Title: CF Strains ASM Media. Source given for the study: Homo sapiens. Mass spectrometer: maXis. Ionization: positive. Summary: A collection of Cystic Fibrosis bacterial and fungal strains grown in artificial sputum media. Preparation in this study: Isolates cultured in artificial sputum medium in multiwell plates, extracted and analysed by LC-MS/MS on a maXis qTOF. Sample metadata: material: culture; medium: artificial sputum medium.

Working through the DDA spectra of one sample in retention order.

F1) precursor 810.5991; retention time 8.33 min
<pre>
137.105; 0.098
147.122; 0.114
184.073; 1.000 C5H15NO4P+
185.074; 0.277
204.084; 0.098
327.227; 0.098 C15H36O5P+
353.271; 0.152
460.271; 0.122
479.268; 0.122
551.502; 0.118 C35H67O4+
</pre>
[M+H]+ of PC 38:4, C46H84NO8P (rule-based lipid annotation).

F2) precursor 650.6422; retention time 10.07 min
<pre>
246.142; 0.081
252.268; 0.232 C17H34N+
264.269; 1.000 C18H34N+
265.272; 0.295
282.280; 0.139 C18H36NO+
632.637; 0.111 C42H82NO2+ (loss of H2O)
633.649; 0.095
647.423; 0.096
647.484; 0.088
648.428; 0.123
</pre>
Cer 18:1;O2/24:0, C42H83NO3, [M+H]+; ceramide by its class-specific fragments.

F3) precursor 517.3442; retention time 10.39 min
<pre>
251.047; 0.649 C12H12O4P+
252.050; 0.094
307.109; 0.820 C16H20O4P+
308.112; 0.137
363.172; 1.000 C20H28O4P+ (loss of C11H22)
364.177; 0.183
419.232; 0.166 C24H36O4P+ (loss of C7H14)
515.320; 0.083
515.358; 0.079
515.530; 0.083
</pre>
Likely formula C31H49O4P ([M+H]+, ion C31H50O4P+).
Chance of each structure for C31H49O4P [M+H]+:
- 14% CC(C)OP(=O)(Oc1ccc(C(C)(C)C)cc1C(C)(C)C)Oc1ccc(C(C)(C)C)cc1C(C)(C)C (in silico)
- 6% CCCOP(=O)(Oc1ccc(C(C)(C)C)cc1C(C)(C)C)Oc1ccc(C(C)(C)C)cc1C(C)(C)C (in silico)
- 80% other

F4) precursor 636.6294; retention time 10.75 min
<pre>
87.046; 0.162
264.268; 1.000 C18H34N+
265.274; 0.314
282.282; 0.207 C18H36NO+
283.279; 0.173
285.167; 0.169
296.186; 0.297
314.193; 0.171
634.439; 0.410
634.587; 0.212
</pre>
Head-group and chain ions give ceramide: Cer 18:1;O2/23:0, C41H81NO3, [M+H]+.

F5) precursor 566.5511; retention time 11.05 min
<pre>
252.268; 0.162 C17H34N+
264.269; 1.000 C18H34N+
265.274; 0.283
281.291; 0.127
282.281; 0.492 C18H36NO+
283.259; 0.162
284.291; 0.135
310.311; 0.240 C20H40NO+
311.312; 0.190
564.515; 0.113
</pre>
ceramide; Cer 18:1;O2/18:0; C36H71NO3; [M+H]+. Double-bond positions are not determined.

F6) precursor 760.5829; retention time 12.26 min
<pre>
140.046; 0.102 C3H11NO3P+
184.074; 1.000 C5H15NO4P+
195.009; 0.130
238.251; 0.110
274.135; 0.110
293.175; 0.108 C17H25O4+
369.111; 0.120
574.481; 0.132
689.499; 0.105
721.648; 0.103
</pre>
[M+H]+ of PC 34:1, C42H82NO8P (rule-based lipid annotation).

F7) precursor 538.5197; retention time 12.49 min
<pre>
95.083; 0.058
252.267; 0.206 C17H34N+
256.263; 0.104 C16H34NO+
264.269; 1.000 C18H34N+
265.272; 0.405
266.282; 0.069 C18H36N+
281.291; 0.131
282.279; 0.403 C18H36NO+
283.275; 0.067
300.297; 0.141
</pre>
Head-group and chain ions give ceramide: Cer 18:1;O2/16:0, C34H67NO3, [M+H]+.

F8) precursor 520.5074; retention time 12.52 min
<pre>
137.077; 0.088
147.117; 0.090 C11H15+
181.087; 0.100
216.922; 0.092
222.118; 0.088
264.267; 1.000 C18H34N+
265.270; 0.172
282.280; 0.135 C18H36NO+
283.280; 0.168
432.260; 0.099
</pre>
[M+H-H2O]+ of Cer 18:1;O2/16:0, C34H67NO3 (rule-based lipid annotation).

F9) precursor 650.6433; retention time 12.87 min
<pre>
115.085; 0.069
171.140; 0.047
190.782; 0.041
252.266; 0.206
264.268; 1.000 C18H34N+
265.273; 0.242
282.279; 0.164 C18H36NO+
283.279; 0.077
614.605; 0.046
633.627; 0.069
</pre>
Level 3: Cer 18:1;O2/24:0 | C42H83NO3 | [M+H]+.

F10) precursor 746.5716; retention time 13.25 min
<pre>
97.101; 0.093 C7H13+
180.008; 0.119
184.074; 1.000 C5H15NO4P+
185.078; 0.205
603.535; 0.911 C39H71O4+ (loss of C2H10NO4P)
603.662; 0.104
604.542; 0.390
605.549; 0.707 C39H73O4+ (loss of C2H8NO4P)
606.550; 0.323
683.500; 0.103 C39H72O7P+ (loss of C2H9NO)
</pre>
The ion is C41H81NO8P+. Class: Glycerophospholipids.
